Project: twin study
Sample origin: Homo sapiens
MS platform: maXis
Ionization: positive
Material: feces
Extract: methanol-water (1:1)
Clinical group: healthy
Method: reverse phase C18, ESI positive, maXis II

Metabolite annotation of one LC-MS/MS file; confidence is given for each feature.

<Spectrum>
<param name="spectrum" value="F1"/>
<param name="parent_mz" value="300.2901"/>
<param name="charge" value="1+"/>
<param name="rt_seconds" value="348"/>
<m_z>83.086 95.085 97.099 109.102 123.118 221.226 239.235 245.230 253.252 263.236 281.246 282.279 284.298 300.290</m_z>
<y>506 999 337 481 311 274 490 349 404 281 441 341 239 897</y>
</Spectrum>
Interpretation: Ion C18H38NO2+, likely [M+H]+ of C18H37NO2; structure open.
Chance of each structure for C18H37NO2 [M+H]+: 0.20 Palmitoylethanolamide, CCCCCCCCCCCCCCCC(=O)NCCO; 0.08 2-aminoethyl hexadecanoate, CCCCCCCCCCCCCCCC(=O)OCCN; 0.72 not listed
Fragment ions: 83.086 C6H11+; 95.085 C7H11+; 109.102 C8H13+ loss of C10H25NO2; 123.118 C9H15+ loss of C9H23NO2; 221.226 C16H29+ loss of C2H9NO2; 253.252 C17H33O+ loss of CH5NO; 282.279 C18H36NO+ loss of H2O; 300.290 precursor

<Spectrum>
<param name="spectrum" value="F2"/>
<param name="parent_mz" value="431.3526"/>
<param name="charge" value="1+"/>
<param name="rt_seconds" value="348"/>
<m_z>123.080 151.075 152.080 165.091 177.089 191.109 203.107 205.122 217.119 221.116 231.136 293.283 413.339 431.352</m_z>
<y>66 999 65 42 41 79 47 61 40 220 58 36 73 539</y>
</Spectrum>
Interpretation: Ion formula C28H47O3+; adduct and structure open.
Fragment ions: 123.080 C8H11O+; 151.075 C9H11O2+; 165.091 C10H13O2+; 203.107 C13H15O2+; 205.122 C13H17O2+; 221.116 C13H17O3+; 413.339 C28H45O2+ loss of H2O; 431.352 precursor

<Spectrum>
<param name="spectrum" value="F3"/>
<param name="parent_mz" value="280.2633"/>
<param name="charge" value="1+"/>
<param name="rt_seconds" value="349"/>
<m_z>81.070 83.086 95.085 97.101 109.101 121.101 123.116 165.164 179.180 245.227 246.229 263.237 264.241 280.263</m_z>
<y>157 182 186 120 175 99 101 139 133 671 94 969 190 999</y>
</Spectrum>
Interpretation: Ion formula C18H34NO+; adduct and structure open.
Fragment ions: 81.070 C6H9+ loss of C12H25NO; 83.086 C6H11+ loss of C12H23NO; 95.085 C7H11+ loss of C11H23NO; 97.101 C7H13+ loss of C11H21NO; 109.101 C8H13+ loss of C10H21NO; 121.101 C9H13+ loss of C9H21NO; 123.116 C9H15+ loss of C9H19NO; 165.164 C12H21+ loss of C6H13NO; 179.180 C13H23+ loss of C5H11NO; 245.227 C18H29+ loss of H2O + NH3; 263.237 C18H31O+ loss of NH3; 280.263 precursor

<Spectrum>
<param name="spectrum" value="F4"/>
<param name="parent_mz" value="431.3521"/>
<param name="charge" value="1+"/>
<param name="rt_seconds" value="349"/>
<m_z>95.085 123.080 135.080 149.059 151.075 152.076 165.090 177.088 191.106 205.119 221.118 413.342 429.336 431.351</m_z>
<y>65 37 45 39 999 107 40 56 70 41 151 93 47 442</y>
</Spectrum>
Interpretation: Ion formula C28H47O3+; adduct and structure open. Likely class: Prenol lipids.
Fragment ions: 95.085 C7H11+; 135.080 C9H11O+; 151.075 C9H11O2+; 165.090 C10H13O2+; 191.106 C12H15O2+; 221.118 C13H17O3+; 413.342 C28H45O2+ loss of H2O; 431.351 precursor

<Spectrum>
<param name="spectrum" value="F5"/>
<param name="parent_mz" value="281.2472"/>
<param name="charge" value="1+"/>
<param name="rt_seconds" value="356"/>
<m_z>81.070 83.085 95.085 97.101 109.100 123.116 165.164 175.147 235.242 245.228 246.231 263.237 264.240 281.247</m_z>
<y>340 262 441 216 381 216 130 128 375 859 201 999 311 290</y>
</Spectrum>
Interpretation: Ion formula C18H33O2+; adduct and structure open.
Fragment ions: 81.070 C6H9+; 83.085 C6H11+ loss of C12H22O2; 95.085 C7H11+ loss of C11H22O2; 97.101 C7H13+ loss of C11H20O2; 109.100 C8H13+ loss of C10H20O2; 123.116 C9H15+ loss of C9H18O2; 165.164 C12H21+ loss of C6H12O2; 235.242 C17H31+ loss of CH2O2; 263.237 C18H31O+ loss of H2O; 281.247 precursor

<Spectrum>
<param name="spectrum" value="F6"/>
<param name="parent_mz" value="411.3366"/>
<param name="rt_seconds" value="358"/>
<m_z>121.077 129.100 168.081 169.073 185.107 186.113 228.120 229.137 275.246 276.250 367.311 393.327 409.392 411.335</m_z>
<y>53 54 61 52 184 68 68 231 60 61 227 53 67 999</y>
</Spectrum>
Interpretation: Not annotated.

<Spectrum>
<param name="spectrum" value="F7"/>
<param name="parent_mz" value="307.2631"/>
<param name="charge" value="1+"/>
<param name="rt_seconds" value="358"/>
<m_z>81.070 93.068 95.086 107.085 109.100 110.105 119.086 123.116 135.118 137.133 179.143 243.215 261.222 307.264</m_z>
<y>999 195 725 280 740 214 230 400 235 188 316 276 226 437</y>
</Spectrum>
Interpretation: Ion formula C20H35O2+; adduct and structure open.
Fragment ions: 81.070 C6H9+; 95.086 C7H11+; 107.085 C8H11+; 109.100 C8H13+ loss of C12H22O2; 123.116 C9H15+ loss of C11H20O2; 137.133 C10H17+ loss of C10H18O2; 179.143 C12H19O+ loss of C8H16O; 261.222 C18H29O+ loss of C2H6O; 307.264 precursor

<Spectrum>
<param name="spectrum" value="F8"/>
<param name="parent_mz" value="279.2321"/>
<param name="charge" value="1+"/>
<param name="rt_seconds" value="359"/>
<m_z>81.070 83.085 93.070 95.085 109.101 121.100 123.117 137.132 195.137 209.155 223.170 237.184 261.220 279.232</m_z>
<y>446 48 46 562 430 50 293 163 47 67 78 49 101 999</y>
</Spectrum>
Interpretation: Tentative: FA 18:3 (C18H30O2, [M+H]+).
Fragment ions: 81.070 C6H9+ loss of C12H22O2; 83.085 C6H11+ loss of C12H20O2; 93.070 C7H9+ loss of C11H22O2; 95.085 C7H11+ loss of C11H20O2; 109.101 C8H13+ loss of C10H18O2; 121.100 C9H13+ loss of C9H18O2; 123.117 C9H15+ loss of C9H16O2; 137.132 C10H17+ loss of C8H14O2; 195.137 C12H19O2+ loss of C6H12; 223.170 C14H23O2+ loss of C4H8; 261.220 C18H29O+ loss of H2O; 279.232 precursor

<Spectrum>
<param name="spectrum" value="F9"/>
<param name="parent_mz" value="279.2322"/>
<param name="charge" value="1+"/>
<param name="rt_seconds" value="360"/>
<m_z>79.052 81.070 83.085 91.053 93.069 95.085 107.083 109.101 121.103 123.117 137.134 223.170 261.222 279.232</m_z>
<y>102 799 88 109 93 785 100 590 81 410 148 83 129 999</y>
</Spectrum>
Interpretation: Ion formula C18H31O2+; adduct and structure open.
Fragment ions: 81.070 C6H9+ loss of C12H22O2; 83.085 C6H11+ loss of C12H20O2; 91.053 C7H7+ loss of C11H24O2; 93.069 C7H9+ loss of C11H22O2; 95.085 C7H11+ loss of C11H20O2; 109.101 C8H13+ loss of C10H18O2; 123.117 C9H15+ loss of C9H16O2; 261.222 C18H29O+ loss of H2O; 279.232 precursor

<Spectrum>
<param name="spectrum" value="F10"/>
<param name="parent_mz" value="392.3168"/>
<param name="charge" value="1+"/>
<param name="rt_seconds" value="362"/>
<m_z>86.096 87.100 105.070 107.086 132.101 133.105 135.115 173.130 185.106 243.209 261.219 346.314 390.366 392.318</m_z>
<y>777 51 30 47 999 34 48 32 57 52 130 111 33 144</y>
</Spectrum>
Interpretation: Ion C24H42NO3+, likely [M+H]+ of C24H41NO3; structure open.
Fragment ions: 86.096 C5H12N+; 107.086 C8H11+; 132.101 C6H14NO2+; 243.209 C18H27+ loss of C6H15NO3; 261.219 C18H29O+ loss of C6H13NO2; 392.318 precursor

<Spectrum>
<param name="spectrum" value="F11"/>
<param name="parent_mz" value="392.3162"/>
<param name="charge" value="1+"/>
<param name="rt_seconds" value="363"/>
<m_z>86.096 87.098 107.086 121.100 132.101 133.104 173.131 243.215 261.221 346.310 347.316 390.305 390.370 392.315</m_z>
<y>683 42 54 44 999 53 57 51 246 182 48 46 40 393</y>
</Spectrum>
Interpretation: Ion C24H42NO3+, likely [M+H]+ of C24H41NO3; structure open.
Fragment ions: 86.096 C5H12N+; 107.086 C8H11+; 132.101 C6H14NO2+; 173.131 C13H17+; 261.221 C18H29O+ loss of C6H13NO2; 346.310 C23H40NO+ loss of CH2O2; 392.315 precursor

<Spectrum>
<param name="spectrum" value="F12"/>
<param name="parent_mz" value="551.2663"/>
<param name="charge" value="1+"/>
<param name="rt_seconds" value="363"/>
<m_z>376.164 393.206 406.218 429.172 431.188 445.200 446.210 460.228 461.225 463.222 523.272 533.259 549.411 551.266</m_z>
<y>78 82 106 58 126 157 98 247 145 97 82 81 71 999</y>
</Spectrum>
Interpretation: Formula only (level 4): C28H32F2N8O2, [M+H]+.
Fragment ions: 429.172 C25H22FN4O2+ loss of C3H11FN4; 431.188 C25H24FN4O2+ loss of C3H9FN4; 445.200 C26H26FN4O2+ loss of C2H7FN4; 461.225 C26H27F2N6+ loss of C2H6N2O2; 463.222 C25H28FN6O2+ loss of C3H5FN2; 523.272 C27H33F2N8O+ loss of CO; 533.259 C28H31F2N8O+ loss of H2O; 551.266 precursor

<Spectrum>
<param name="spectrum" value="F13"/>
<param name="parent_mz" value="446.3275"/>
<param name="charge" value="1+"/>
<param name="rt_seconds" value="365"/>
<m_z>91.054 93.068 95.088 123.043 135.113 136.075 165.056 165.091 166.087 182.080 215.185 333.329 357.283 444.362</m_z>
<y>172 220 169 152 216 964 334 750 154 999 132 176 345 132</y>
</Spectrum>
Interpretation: Ion formula C27H44NO4+; adduct and structure open.
Fragment ions: 91.054 C7H7+; 123.043 C7H7O2+; 136.075 C8H10NO+; 165.056 C12H7N+•; 165.091 C10H13O2+; 166.087 C9H12NO2+; 182.080 C9H12NO3+

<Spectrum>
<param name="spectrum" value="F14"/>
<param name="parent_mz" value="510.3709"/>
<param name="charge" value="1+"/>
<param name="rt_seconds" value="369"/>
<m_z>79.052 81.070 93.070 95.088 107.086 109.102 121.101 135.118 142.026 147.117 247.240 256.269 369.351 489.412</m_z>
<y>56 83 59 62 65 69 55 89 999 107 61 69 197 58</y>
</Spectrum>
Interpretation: Level 3: C29H52NO4P | [M+H]+ | CC(C)CCCC(C)C1CCC2C3CC=C4CC(OP(=O)(O)OCCN)CCC4(C)C3CCC12C or isomer.
Fragment ions: 81.070 C6H9+; 93.070 C7H9+; 107.086 C8H11+; 121.101 C9H13+; 142.026 C2H9NO4P+; 147.117 C11H15+; 247.240 C18H31+; 369.351 C27H45+ loss of C2H8NO4P

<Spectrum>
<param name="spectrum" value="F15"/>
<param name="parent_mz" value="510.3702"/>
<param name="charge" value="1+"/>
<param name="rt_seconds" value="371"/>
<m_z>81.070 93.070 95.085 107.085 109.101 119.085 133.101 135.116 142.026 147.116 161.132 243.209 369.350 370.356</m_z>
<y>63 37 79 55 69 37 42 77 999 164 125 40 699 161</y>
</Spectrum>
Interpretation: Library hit: CC(C)CCCC(C)C1CCC2C3CC=C4CC(OP(=O)(O)OCCN)CCC4(C)C3CCC12C; C29H52NO4P; [M+H]+.
Fragment ions: 81.070 C6H9+; 93.070 C7H9+; 95.085 C7H11+; 107.085 C8H11+; 109.101 C8H13+; 119.085 C9H11+; 133.101 C10H13+; 135.116 C10H15+; 142.026 C2H9NO4P+; 147.116 C11H15+; 161.132 C12H17+; 243.209 C18H27+; 369.350 C27H45+ loss of C2H8NO4P

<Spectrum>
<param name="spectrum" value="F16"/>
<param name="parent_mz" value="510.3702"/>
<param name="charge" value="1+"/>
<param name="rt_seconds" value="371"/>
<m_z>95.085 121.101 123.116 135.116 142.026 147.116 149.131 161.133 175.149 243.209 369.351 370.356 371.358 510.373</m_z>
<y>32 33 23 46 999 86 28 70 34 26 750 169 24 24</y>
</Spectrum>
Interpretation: C29H52NO4P, [M+H]+: CC(C)CCCC(C)C1CCC2C3CC=C4CC(OP(=O)(O)OCCN)CCC4(C)C3CCC12C or an isomer (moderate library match).
Fragment ions: 95.085 C7H11+; 121.101 C9H13+; 123.116 C9H15+; 135.116 C10H15+; 142.026 C2H9NO4P+; 147.116 C11H15+; 161.133 C12H17+; 175.149 C13H19+; 243.209 C18H27+; 369.351 C27H45+ loss of C2H8NO4P; 510.373 precursor

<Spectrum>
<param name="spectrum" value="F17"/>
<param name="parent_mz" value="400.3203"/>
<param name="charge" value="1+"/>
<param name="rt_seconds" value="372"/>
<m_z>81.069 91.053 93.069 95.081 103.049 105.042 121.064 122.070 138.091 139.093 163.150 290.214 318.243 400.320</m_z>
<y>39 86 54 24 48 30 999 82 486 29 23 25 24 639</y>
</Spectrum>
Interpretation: Ion C26H42NO2+, likely [M+H]+ of C26H41NO2; structure open. Likely class: Phenols.
Fragment ions: 91.053 C7H7+; 93.069 C7H9+; 121.064 C8H9O+; 138.091 C8H12NO+; 400.320 precursor

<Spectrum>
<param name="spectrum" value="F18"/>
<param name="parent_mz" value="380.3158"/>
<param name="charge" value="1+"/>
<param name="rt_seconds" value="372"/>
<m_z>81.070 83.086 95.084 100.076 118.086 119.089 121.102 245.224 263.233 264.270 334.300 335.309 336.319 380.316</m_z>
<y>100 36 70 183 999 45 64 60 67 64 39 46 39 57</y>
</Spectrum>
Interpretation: Level 3: C23H41NO3 | [M+H]+ | FA 18:2 amide of valine or isomer. The chain is known only by its carbons and double bonds.
Fragment ions: 81.070 C6H9+; 83.086 C6H11+; 95.084 C7H11+; 118.086 C5H12NO2+; 245.224 C18H29+ loss of C5H13NO3; 380.316 precursor

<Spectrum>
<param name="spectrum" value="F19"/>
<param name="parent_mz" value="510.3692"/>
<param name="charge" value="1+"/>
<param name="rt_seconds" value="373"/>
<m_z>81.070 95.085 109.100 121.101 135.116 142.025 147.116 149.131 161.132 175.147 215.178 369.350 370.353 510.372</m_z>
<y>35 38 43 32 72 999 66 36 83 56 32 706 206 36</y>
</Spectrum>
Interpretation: Level 2: C29H52NO4P | [M+H]+ | CC(C)CCCC(C)C1CCC2C3CC=C4CC(OP(=O)(O)OCCN)CCC4(C)C3CCC12C.
Fragment ions: 81.070 C6H9+; 95.085 C7H11+; 109.100 C8H13+; 121.101 C9H13+; 135.116 C10H15+; 142.025 C2H9NO4P+; 147.116 C11H15+; 161.132 C12H17+; 175.147 C13H19+; 215.178 C16H23+; 369.350 C27H45+ loss of C2H8NO4P; 510.372 precursor

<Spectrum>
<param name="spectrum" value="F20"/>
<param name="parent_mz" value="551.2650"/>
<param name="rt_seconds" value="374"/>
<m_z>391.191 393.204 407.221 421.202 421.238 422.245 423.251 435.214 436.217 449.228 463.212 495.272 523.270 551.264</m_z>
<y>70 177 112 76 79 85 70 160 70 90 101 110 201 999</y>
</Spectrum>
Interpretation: Not annotated.

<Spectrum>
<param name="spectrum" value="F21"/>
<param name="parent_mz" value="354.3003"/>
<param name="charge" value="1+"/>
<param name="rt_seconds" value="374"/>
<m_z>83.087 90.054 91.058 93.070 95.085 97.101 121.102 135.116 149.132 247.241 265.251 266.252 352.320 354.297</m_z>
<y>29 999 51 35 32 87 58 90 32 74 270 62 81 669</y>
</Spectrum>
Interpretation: Level 3: C21H39NO3 | [M+H]+ | FA 18:1 amide of alanine or isomer.
Fragment ions: 90.054 C3H8NO2+; 93.070 C7H9+; 95.085 C7H11+; 97.101 C7H13+; 121.102 C9H13+; 135.116 C10H15+; 149.132 C11H17+; 247.241 C18H31+ loss of C3H9NO3; 265.251 C18H33O+ loss of C3H7NO2; 354.297 precursor

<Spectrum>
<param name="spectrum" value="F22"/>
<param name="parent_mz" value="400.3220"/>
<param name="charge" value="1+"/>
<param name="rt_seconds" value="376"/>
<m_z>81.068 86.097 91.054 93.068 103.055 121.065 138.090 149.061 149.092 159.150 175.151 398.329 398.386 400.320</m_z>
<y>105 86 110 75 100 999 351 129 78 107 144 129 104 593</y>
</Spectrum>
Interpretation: Ion formula C26H42NO2+; adduct and structure open.
Fragment ions: 86.097 C5H12N+; 91.054 C7H7+; 103.055 C8H7+; 121.065 C8H9O+; 400.320 precursor

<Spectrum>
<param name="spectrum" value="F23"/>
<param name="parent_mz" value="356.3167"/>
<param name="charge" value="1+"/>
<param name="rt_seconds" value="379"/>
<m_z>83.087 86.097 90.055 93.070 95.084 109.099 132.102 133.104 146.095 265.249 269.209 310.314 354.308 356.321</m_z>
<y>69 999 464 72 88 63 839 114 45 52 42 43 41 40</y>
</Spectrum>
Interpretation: Ion C21H42NO3+, likely [M+H]+ of C21H41NO3; structure open. Likely class: Carboxylic acids and derivatives.
Fragment ions: 86.097 C5H12N+; 90.055 C3H8NO2+; 93.070 C7H9+; 132.102 C6H14NO2+; 146.095 C10H12N+; 269.209 C16H29O3+ loss of C5H13N

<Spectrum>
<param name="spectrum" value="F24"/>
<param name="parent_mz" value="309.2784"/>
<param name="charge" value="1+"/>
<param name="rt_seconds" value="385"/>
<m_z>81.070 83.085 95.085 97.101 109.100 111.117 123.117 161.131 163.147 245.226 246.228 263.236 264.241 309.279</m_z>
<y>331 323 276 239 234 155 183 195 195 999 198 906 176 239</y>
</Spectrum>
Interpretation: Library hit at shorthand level: FA 18:2 ethyl ester | C20H36O2 | [M+H]+.
Fragment ions: 81.070 C6H9+; 83.085 C6H11+; 95.085 C7H11+; 97.101 C7H13+; 109.100 C8H13+; 111.117 C8H15+ loss of C12H22O2; 123.117 C9H15+ loss of C11H22O2; 161.131 C12H17+ loss of C8H20O2; 163.147 C12H19+ loss of C8H18O2; 245.226 C18H29+ loss of C2H8O2; 263.236 C18H31O+ loss of C2H6O; 309.279 precursor

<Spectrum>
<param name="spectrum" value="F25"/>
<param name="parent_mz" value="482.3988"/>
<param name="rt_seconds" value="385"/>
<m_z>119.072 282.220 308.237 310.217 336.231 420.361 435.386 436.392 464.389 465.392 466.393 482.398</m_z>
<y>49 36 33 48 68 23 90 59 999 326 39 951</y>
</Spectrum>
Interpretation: No annotation.

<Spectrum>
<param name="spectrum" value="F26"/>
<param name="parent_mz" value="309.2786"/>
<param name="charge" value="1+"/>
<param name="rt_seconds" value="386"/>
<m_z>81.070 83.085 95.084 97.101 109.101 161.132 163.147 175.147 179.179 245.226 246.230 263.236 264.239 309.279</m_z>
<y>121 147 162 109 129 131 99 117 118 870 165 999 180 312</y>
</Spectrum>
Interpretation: Ion C20H37O2+, likely [M+H]+ of C20H36O2; structure open. Likely class: Fatty Acyls.
Fragment ions: 81.070 C6H9+; 83.085 C6H11+; 95.084 C7H11+; 97.101 C7H13+; 109.101 C8H13+; 161.132 C12H17+ loss of C8H20O2; 163.147 C12H19+ loss of C8H18O2; 179.179 C13H23+ loss of C7H14O2; 245.226 C18H29+ loss of C2H8O2; 263.236 C18H31O+ loss of C2H6O; 309.279 precursor

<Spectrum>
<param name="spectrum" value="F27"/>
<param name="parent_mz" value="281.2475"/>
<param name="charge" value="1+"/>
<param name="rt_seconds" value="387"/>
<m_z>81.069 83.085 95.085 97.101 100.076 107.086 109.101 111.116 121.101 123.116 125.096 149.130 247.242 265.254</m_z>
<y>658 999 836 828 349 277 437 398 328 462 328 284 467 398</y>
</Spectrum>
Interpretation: Ion formula C18H33O2+; adduct and structure open.
Fragment ions: 81.069 C6H9+; 83.085 C6H11+ loss of C12H22O2; 95.085 C7H11+ loss of C11H22O2; 97.101 C7H13+ loss of C11H20O2; 107.086 C8H11+ loss of C10H22O2; 109.101 C8H13+ loss of C10H20O2; 111.116 C8H15+ loss of C10H18O2; 121.101 C9H13+ loss of C9H20O2; 123.116 C9H15+ loss of C9H18O2; 125.096 C8H13O+ loss of C10H20O

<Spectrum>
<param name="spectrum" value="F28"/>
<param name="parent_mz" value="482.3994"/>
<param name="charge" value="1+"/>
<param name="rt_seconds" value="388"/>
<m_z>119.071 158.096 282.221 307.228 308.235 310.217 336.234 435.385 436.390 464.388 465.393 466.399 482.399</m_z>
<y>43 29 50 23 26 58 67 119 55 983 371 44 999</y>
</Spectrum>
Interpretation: Level 4: C32H52NO2+.
Fragment ions: 282.221 C20H28N+; 310.217 C21H28NO+ loss of C11H24O; 435.385 C31H49N+•; 464.388 C32H50NO+ loss of H2O; 482.399 precursor

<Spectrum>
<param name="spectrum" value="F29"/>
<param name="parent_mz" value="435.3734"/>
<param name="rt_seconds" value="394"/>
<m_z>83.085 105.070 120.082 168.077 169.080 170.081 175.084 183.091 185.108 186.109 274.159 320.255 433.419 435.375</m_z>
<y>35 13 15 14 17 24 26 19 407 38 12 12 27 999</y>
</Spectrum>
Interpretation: No confident match or formula.

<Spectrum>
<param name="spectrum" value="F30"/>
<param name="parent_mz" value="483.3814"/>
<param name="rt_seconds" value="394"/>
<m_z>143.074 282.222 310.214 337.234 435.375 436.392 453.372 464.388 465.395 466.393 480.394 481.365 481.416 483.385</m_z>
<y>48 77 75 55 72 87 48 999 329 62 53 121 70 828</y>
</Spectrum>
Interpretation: No annotation.

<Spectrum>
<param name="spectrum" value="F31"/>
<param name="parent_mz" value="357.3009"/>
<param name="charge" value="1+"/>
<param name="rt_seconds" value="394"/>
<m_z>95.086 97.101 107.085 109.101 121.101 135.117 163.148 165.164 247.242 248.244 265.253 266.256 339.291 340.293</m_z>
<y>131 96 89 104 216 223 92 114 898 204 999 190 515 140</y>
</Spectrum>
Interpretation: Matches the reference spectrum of MG 18:1: C21H40O4, ion [M+H]+.
Fragment ions: 95.086 C7H11+; 97.101 C7H13+; 107.085 C8H11+; 109.101 C8H13+; 121.101 C9H13+; 135.117 C10H15+; 163.148 C12H19+ loss of C9H22O4; 165.164 C12H21+ loss of C9H20O4; 247.242 C18H31+ loss of C3H10O4; 265.253 C18H33O+ loss of C3H8O3; 339.291 C21H39O3+ loss of H2O

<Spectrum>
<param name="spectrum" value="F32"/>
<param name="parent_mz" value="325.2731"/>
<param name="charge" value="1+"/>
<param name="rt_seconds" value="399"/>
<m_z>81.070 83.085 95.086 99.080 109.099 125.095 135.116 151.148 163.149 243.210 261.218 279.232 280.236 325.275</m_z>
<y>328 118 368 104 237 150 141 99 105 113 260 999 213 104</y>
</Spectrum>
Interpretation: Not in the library, but it fragments like FA 18:2;O offset by +28.0313 = +C2H4. 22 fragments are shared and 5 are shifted. So [M+H]+ of C20H36O3. The formula is firmer than the structure.
Fragment ions: 81.070 C6H9+; 83.085 C6H11+; 95.086 C7H11+; 99.080 C6H11O+; 135.116 C10H15+ loss of C10H22O3; 151.148 C11H19+ loss of C9H18O3; 163.149 C12H19+ loss of C8H18O3; 243.210 C18H27+ loss of C2H10O3; 279.232 C18H31O2+ loss of C2H6O; 325.275 precursor

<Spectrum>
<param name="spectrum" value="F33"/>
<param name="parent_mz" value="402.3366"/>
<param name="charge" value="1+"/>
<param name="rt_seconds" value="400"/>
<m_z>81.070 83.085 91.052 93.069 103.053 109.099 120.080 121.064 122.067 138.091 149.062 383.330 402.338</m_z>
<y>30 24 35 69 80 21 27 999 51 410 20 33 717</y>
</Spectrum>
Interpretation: Ion C26H44NO2+, likely [M+H]+ of C26H43NO2; structure open. Likely class: Phenols.
Fragment ions: 93.069 C7H9+; 121.064 C8H9O+; 138.091 C8H12NO+; 402.338 precursor
